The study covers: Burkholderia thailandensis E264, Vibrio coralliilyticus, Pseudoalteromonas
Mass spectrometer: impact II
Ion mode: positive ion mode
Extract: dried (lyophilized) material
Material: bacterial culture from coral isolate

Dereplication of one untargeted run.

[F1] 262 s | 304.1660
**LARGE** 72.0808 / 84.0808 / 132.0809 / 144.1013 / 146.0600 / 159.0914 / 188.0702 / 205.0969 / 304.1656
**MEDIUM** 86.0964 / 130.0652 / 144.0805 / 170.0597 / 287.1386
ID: [M+H]+ of C16H21N3O3. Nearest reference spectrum Val-trp, CC(C)C(N)C(=O)NC(Cc1c[nH]c2ccccc12)C(=O)O; the fit is partial, so an isomer is as likely. (Carboxylic acids and derivatives).
Fragment ions: 304.1656 precursor | 287.1386 C16H19N2O3+ loss of NH3 | 205.0969 C11H13N2O2+ loss of C5H9NO | 188.0702 C11H10NO2+ loss of C5H12N2O | 170.0597 C11H8NO+ loss of C5H14N2O2 | 159.0914 C10H11N2+ loss of C6H11NO3 | 146.0600 C9H8NO+ loss of C7H14N2O2 | 144.1013 C7H14NO2+ loss of C9H8N2O | 144.0805 C10H10N+ loss of C6H12N2O3 | 132.0809 C9H10N+ loss of C7H12N2O3 | 130.0652 C9H8N+ loss of C7H14N2O3 | 86.0964 C5H12N+ | 84.0808 C5H10N+ | 72.0808 C4H10N+

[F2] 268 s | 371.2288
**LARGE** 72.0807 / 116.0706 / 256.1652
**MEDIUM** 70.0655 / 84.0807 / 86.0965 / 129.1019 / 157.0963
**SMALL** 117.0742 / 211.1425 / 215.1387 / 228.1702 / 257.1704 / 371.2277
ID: Likely formula C17H30N4O5 ([M+H]+, ion C17H31N4O5+). Likely class: Polypeptides. (p = 0.98).
Ranked candidates for C17H30N4O5 [M+H]+: CC(C)C(N)C(=O)NCC(=O)NC(C(=O)N1CCCC1C(=O)O)C(C)C (in silico), p=16% | CC(C)C(NC(=O)CN)C(=O)NC(C(=O)N1CCCC1C(=O)O)C(C)C (in silico), p=4% | none of these, p=80%
Fragment ions: 371.2277 precursor | 256.1652 C12H22N3O3+ loss of C5H9NO2 | 228.1702 C11H22N3O2+ loss of C6H9NO3 | 215.1387 C10H19N2O3+ loss of C7H12N2O2 | 157.0963 C7H13N2O2+ | 129.1019 C6H13N2O+ | 116.0706 C5H10NO2+ | 86.0965 C5H12N+ | 84.0807 C5H10N+ | 72.0807 C4H10N+ | 70.0655 C4H8N+

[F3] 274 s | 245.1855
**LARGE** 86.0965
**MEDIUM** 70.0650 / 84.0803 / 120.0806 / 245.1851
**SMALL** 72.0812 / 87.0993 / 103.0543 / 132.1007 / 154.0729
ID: Level 2: H-Leu-Ile-OH | C12H24N2O3 | [M+H]+ | CCC(C)C(NC(=O)C(N)CC(C)C)C(=O)O Ambiguous: Leucylleucine (CC(C)CC(N)C(=O)NC(CC(C)C)C(=O)O) fits too.
Fragment ions: 245.1851 precursor | 120.0806 C8H10N+ loss of C4H15NO3 | 86.0965 C5H12N+ loss of C7H13NO3 | 84.0803 C5H10N+ loss of C7H15NO3 | 72.0812 C4H10N+ loss of C8H15NO3 | 70.0650 C4H8N+ loss of C8H17NO3

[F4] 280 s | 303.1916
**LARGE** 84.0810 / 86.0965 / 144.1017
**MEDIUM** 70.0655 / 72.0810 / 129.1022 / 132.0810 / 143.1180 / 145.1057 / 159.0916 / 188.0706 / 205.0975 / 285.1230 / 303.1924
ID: Likely formula C14H26N2O5 ([M+H]+, ion C14H27N2O5+). Likely class: Carboxylic acids and derivatives. (p = 0.90).
Fragment ions: 303.1924 precursor | 205.0975 C11H13N2O2+ loss of C3H14O3 | 159.0916 C10H11N2+ loss of C4H16O5 | 144.1017 C7H14NO2+ loss of C7H13NO3 | 143.1180 C7H15N2O+ loss of C7H12O4 | 132.0810 C9H10N+ loss of C5H17NO5 | 129.1022 C6H13N2O+ loss of C8H14O4 | 86.0965 C5H12N+ | 84.0810 C5H10N+ | 72.0810 C4H10N+ | 70.0655 C4H8N+

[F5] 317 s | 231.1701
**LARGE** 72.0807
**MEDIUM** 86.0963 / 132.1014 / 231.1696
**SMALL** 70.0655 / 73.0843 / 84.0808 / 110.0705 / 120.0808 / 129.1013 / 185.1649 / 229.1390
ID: Likely formula C11H22N2O3 ([M+H]+, ion C11H23N2O3+). Likely class: Carboxylic acids and derivatives. (p = 0.98).
Ranked candidates for C11H22N2O3 [M+H]+: Valylleucine, CC(C)CC(NC(=O)C(N)C(C)C)C(=O)O, p=8% | ValylIsoleucine, CCC(C)C(NC(=O)C(N)C(C)C)C(=O)O, p=5% | none of these, p=87%
Fragment ions: 231.1696 precursor | 132.1014 C6H14NO2+ loss of C5H9NO | 86.0963 C5H12N+ loss of C6H11NO3 | 84.0808 C5H10N+ loss of C6H13NO3 | 72.0807 C4H10N+ loss of C7H13NO3 | 70.0655 C4H8N+ loss of C7H15NO3

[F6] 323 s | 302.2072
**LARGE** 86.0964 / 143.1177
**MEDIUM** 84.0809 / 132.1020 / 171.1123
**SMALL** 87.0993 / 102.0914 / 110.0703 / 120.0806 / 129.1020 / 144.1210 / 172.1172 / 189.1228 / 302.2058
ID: Likely formula C14H27N3O4 ([M+H]+, ion C14H28N3O4+). (p = 0.99).
Fragment ions: 302.2058 precursor | 189.1228 C8H17N2O3+ loss of C6H11NO | 171.1123 C8H15N2O2+ loss of C6H13NO2 | 143.1177 C7H15N2O+ loss of C7H13NO3 | 132.1020 C6H14NO2+ loss of C8H14N2O2 | 129.1020 C6H13N2O+ loss of C8H15NO3 | 120.0806 C8H10N+ loss of C6H18N2O4 | 110.0703 C5H8N3+ loss of C9H20O4 | 86.0964 C5H12N+ | 84.0809 C5H10N+

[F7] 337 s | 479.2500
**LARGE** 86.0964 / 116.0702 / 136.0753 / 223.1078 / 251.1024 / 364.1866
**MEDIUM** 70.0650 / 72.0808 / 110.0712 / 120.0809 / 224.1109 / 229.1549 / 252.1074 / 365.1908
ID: Likely formula C23H34N4O7 ([M+H]+, ion C23H35N4O7+). Likely class: Polypeptides. (p = 0.99).
Ranked candidates for C23H34N4O7 [M+H]+: CC(C)CC(NC(=O)C(Cc1ccc(O)cc1)NC(=O)C(N)CO)C(=O)N1CCCC1C(=O)O (in silico), p=7% | CCC(C)C(NC(=O)C(Cc1ccc(O)cc1)NC(=O)C(N)CO)C(=O)N1CCCC1C(=O)O (in silico), p=6% | CC(C)CC(NC(=O)C(CO)NC(=O)C(N)Cc1ccc(O)cc1)C(=O)N1CCCC1C(=O)O, p=6% | none of these, p=81%
Fragment ions: 364.1866 C18H26N3O5+ loss of C5H9NO2 | 251.1024 C12H15N2O4+ | 229.1549 C11H21N2O3+ | 223.1078 C11H15N2O3+ | 136.0753 C8H10NO+ | 120.0809 C8H10N+ | 116.0702 C5H10NO2+ | 110.0712 C5H8N3+ | 86.0964 C5H12N+ | 72.0808 C4H10N+ | 70.0650 C4H8N+

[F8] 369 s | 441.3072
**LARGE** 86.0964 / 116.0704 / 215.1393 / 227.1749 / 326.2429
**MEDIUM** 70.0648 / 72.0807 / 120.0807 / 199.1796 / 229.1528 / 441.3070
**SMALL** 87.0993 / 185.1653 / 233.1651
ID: Likely formula C22H40N4O5 ([M+H]+, ion C22H41N4O5+). (p = 0.99).
Fragment ions: 441.3070 precursor | 326.2429 C17H32N3O3+ loss of C5H9NO2 | 233.1651 C14H21N2O+ | 227.1749 C12H23N2O2+ | 215.1393 C10H19N2O3+ | 199.1796 C11H23N2O+ | 185.1653 C10H21N2O+ | 120.0807 C8H10N+ | 116.0704 C5H10NO2+ | 86.0964 C5H12N+ | 72.0807 C4H10N+ | 70.0648 C4H8N+

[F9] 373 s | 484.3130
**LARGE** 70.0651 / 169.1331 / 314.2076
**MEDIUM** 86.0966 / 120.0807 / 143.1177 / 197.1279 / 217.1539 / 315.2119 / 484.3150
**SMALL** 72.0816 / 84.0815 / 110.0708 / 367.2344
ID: Likely formula C23H41N5O6 ([M+H]+, ion C23H42N5O6+). Likely class: Polypeptides. (p = 0.98).
Ranked candidates for C23H41N5O6 [M+H]+: CCC(C)C(NC(=O)CN)C(=O)N1CCCC1C(=O)NC(C(=O)NC(C(=O)O)C(C)C)C(C)C (in silico), p=12% | CC(C)CC(NC(=O)CN)C(=O)N1CCCC1C(=O)NC(C(=O)NC(C(=O)O)C(C)C)C(C)C (in silico), p=6% | none of these, p=82%
Fragment ions: 484.3150 precursor | 367.2344 C18H31N4O4+ loss of C5H11NO2 | 314.2076 C15H28N3O4+ loss of C8H14N2O2 | 217.1539 C10H21N2O3+ | 197.1279 C10H17N2O2+ | 169.1331 C9H17N2O+ | 143.1177 C7H15N2O+ | 120.0807 C8H10N+ | 110.0708 C5H8N3+ | 86.0966 C5H12N+ | 84.0815 C5H10N+ | 72.0816 C4H10N+ | 70.0651 C4H8N+

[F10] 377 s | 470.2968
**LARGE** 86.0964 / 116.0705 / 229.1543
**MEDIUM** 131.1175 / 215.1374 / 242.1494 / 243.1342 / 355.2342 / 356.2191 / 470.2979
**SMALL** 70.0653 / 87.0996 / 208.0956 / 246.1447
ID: Likely formula C22H39N5O6 ([M+H]+, ion C22H40N5O6+). (p = 0.98).
Fragment ions: 470.2979 precursor | 355.2342 C17H31N4O4+ loss of C5H9NO2 | 246.1447 C10H20N3O4+ | 243.1342 C11H19N2O4+ | 242.1494 C11H20N3O3+ | 229.1543 C11H21N2O3+ | 131.1175 C6H15N2O+ | 116.0705 C5H10NO2+ | 86.0964 C5H12N+ | 70.0653 C4H8N+

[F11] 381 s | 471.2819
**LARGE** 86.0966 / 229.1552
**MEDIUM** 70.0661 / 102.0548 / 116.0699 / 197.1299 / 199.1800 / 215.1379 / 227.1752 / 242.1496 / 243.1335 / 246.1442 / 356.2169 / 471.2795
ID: Likely formula C22H38N4O7 ([M+H]+, ion C22H39N4O7+). (p = 0.95).
Fragment ions: 471.2795 precursor | 356.2169 C17H30N3O5+ loss of C5H9NO2 | 246.1442 C10H20N3O4+ | 243.1335 C11H19N2O4+ | 242.1496 C11H20N3O3+ | 229.1552 C11H21N2O3+ | 227.1752 C12H23N2O2+ | 215.1379 C10H19N2O3+ | 199.1800 C11H23N2O+ | 116.0699 C5H10NO2+ | 102.0548 C4H8NO2+ | 86.0966 C5H12N+ | 70.0661 C4H8N+

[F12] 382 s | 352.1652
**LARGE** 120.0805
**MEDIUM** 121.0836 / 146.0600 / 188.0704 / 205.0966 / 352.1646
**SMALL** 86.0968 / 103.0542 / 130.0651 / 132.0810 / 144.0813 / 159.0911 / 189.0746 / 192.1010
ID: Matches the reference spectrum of H-phe-trp-oh. Formula C20H21N3O3, ion [M+H]+, structure NC(Cc1ccccc1)C(=O)NC(Cc1c[nH]c2ccccc12)C(=O)O. (Organic acids and derivatives / Carboxylic acids and derivatives).
Fragment ions: 352.1646 precursor | 205.0966 C11H13N2O2+ from *NC(Cc1c[nH]c2ccccc12)C(=O)O | 188.0704 C11H10NO2+ from *C(Cc1c[nH]c2ccccc12)C(=O)O | 159.0911 C10H11N2+ tryptophan immonium | 146.0600 C9H8NO+ | 144.0813 C10H10N+ | 132.0810 C9H10N+ from *Cc1c[nH]c2ccccc12 | 130.0651 C9H8N+ indolylmethyl (quinolinium) | 120.0805 C8H10N+ phenylalanine immonium | 103.0542 C8H7+ | 86.0968 C5H12N+

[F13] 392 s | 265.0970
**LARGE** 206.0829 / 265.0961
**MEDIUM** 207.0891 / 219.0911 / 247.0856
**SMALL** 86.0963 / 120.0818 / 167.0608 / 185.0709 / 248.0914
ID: Likely formula C16H12N2O2 ([M+H]+, ion C16H13N2O2+). (p = 0.99).
Ranked candidates for C16H12N2O2 [M+H]+: Perlolyrine, OCc1ccc(-c2nccc3c2[nH]c2ccccc23)o1, p=43% | none of these, p=57%
Fragment ions: 265.0961 precursor | 247.0856 C16H11N2O+ loss of H2O | 219.0911 C15H11N2+ loss of CH2O2 | 206.0829 C14H10N2+• | 185.0709 C11H9N2O+ loss of C5H4O | 167.0608 C11H7N2+ loss of C5H6O2

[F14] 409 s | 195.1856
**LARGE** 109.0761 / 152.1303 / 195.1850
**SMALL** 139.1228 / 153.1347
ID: The ion is C12H23N2+. Likely class: Azoles. (p = 1.00).
Fragment ions: 195.1850 precursor | 139.1228 C8H15N2+ loss of C4H8 | 109.0761 C6H9N2+ loss of C6H14

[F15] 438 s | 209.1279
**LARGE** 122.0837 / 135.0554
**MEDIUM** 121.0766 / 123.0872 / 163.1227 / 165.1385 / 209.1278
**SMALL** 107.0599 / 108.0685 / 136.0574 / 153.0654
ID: The ion is C11H17N2O2+. (p = 0.99).
Fragment ions: 209.1278 precursor | 165.1385 C10H17N2+ loss of CO2 | 163.1227 C10H15N2+ loss of CH2O2 | 153.0654 C7H9N2O2+ loss of C4H8 | 135.0554 C7H7N2O+ loss of C4H10O | 122.0837 C7H10N2+• | 121.0766 C7H9N2+ loss of C4H8O2 | 107.0599 C6H7N2+ loss of C5H10O2

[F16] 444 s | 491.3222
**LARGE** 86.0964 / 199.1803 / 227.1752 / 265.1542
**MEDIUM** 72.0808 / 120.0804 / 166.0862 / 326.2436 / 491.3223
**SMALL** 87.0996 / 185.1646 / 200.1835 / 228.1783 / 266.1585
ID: Likely formula C26H42N4O5 ([M+H]+, ion C26H43N4O5+). Likely class: Polypeptides. (p = 1.00).
Ranked candidates for C26H42N4O5 [M+H]+: CC(C)CC(N)C(=O)NC(CC(C)C)C(=O)NC(C(=O)NC(Cc1ccccc1)C(=O)O)C(C)C, p=13% | CCC(C)C(NC(=O)C(N)CC(C)C)C(=O)NC(C(=O)NC(Cc1ccccc1)C(=O)O)C(C)C (in silico), p=3% | none of these, p=84%
Fragment ions: 491.3223 precursor | 326.2436 C17H32N3O3+ loss of C9H11NO2 | 265.1542 C14H21N2O3+ | 227.1752 C12H23N2O2+ | 199.1803 C11H23N2O+ | 185.1646 C10H21N2O+ | 166.0862 C9H12NO2+ | 120.0804 C8H10N+ | 86.0964 C5H12N+ | 72.0808 C4H10N+

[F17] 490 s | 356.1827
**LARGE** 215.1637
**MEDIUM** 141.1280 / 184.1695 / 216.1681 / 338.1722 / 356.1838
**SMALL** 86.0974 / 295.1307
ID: The ion is C14H31NO7P+. Likely class: Glycerophospholipids. (p = 0.98).
Fragment ions: 356.1838 precursor | 338.1722 C14H29NO6P+ loss of H2O | 295.1307 C12H24O6P+ loss of C2H7NO | 215.1637 C12H23O3+ loss of C2H8NO4P | 184.1695 C11H22NO+ loss of C3H9O6P | 141.1280 C9H17O+ | 86.0974 C5H12N+

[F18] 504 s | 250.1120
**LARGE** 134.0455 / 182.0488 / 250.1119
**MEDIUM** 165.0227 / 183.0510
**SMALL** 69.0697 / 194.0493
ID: Likely formula C11H15N5S ([M+H]+, ion C11H16N5S+). Likely class: Imidazopyrimidines. (p = 0.98).
Ranked candidates for C11H15N5S [M+H]+: N-(3-methylbut-2-enyl)-2-methylsulfanyl-7H-purin-6-amine, CSc1nc(NCC=C(C)C)c2[nH]cnc2n1, p=34% | none of these, p=66%
Fragment ions: 250.1119 precursor | 194.0493 C7H8N5S+ loss of C4H8 | 182.0488 C6H8N5S+ loss of C5H8 | 165.0227 C6H5N4S+ loss of C5H11N | 134.0455 C5H4N5+ loss of C6H12S

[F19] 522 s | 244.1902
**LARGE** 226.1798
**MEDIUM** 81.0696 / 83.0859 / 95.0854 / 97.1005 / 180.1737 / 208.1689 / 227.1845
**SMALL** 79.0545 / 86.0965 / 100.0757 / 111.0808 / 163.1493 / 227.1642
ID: Likely formula C13H25NO3 ([M+H]+, ion C13H26NO3+). Likely class: Fatty Acyls. (p = 0.96).
Ranked candidates for C13H25NO3 [M+H]+: 13-amino-13-oxotridecanoic acid, NC(=O)CCCCCCCCCCCC(=O)O (in silico), p=21% | none of these, p=79%
Fragment ions: 227.1642 C13H23O3+ loss of NH3 | 226.1798 C13H24NO2+ loss of H2O | 208.1689 C13H22NO+ loss of 2 H2O | 180.1737 C12H22N+ loss of CH2O2 + H2O | 111.0808 C7H11O+ loss of C6H15NO2 | 100.0757 C5H10NO+ loss of C8H16O2 | 97.1005 C7H13+ loss of C6H13NO3 | 95.0854 C7H11+ loss of C6H15NO3 | 86.0965 C5H12N+ loss of C8H14O3 | 83.0859 C6H11+ loss of C7H15NO3 | 81.0696 C6H9+ loss of C7H17NO3 | 79.0545 C6H7+ loss of C7H19NO3

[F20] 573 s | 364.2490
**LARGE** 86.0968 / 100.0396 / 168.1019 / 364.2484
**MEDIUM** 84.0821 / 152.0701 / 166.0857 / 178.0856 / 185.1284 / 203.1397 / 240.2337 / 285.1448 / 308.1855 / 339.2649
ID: The ion is C21H34NO4+. (p = 0.91).
Fragment ions: 364.2484 precursor | 308.1855 C17H26NO4+ loss of C4H8 | 178.0856 C10H12NO2+ loss of C11H22O2 | 168.1019 C9H14NO2+ loss of C12H20O2 | 166.0857 C9H12NO2+ loss of C12H22O2 | 152.0701 C8H10NO2+ | 100.0396 C4H6NO2+ | 86.0968 C5H12N+
